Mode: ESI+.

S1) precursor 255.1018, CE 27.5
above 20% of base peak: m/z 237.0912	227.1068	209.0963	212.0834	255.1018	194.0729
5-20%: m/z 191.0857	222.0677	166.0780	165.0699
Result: Peaks explained: 237.0912 C16H13O2+, 227.1068 C15H15O2+, 209.0963 C15H13O+, 191.0857 C15H11+, 165.0699 C13H9+. C16H15O3+; most likely C16H14O3 as [M+H]+. No structure assigned.

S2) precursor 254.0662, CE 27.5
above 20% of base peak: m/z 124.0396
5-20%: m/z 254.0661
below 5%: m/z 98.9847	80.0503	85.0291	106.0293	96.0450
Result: C11H12NO6+; most likely C11H11NO6 as [M+H]+. No structure assigned.
Structure candidates for C11H11NO6 [M+H]+, most likely first: 1-O-methyl 4-O-(pyridine-3-carbonyl) 2-hydroxybutanedioate, COC(=O)C(O)CC(=O)OC(=O)c1cccnc1: 0.29; 4-methoxy-4-oxo-3-(pyridine-3-carbonyloxy)butanoic acid, COC(=O)C(CC(=O)O)OC(=O)c1cccnc1: 0.10; none of these: 0.61

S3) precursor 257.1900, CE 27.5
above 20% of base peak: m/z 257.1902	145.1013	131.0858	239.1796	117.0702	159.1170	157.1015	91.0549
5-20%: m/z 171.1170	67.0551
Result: Fragment formulas: 239.1796 C18H23+, 145.1013 C11H13+, 131.0858 C10H11+, 117.0702 C9H9+. The ion is C18H25O+.

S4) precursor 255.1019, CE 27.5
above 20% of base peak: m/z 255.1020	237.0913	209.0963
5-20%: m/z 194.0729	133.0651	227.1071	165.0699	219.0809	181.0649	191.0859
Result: Fragments: 237.0913 C16H13O2+, 227.1071 C15H15O2+, 219.0809 C16H11O+, 209.0963 C15H13O+, 165.0699 C13H9+, 133.0651 C9H9O+. The ion is C16H15O3+.

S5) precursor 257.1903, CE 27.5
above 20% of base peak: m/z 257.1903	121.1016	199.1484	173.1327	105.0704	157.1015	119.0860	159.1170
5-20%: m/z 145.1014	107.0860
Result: Peaks explained: 199.1484 C15H19+, 173.1327 C13H17+, 121.1016 C9H13+. The ion is C18H25O+. Likely class: Prenol lipids.

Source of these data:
Species named by the depositors: Juncus setchuensis
Instrument: Q Exactive
Study: Reference metabolome of Juncus setchuensis, several tissues, redundant spectra removed
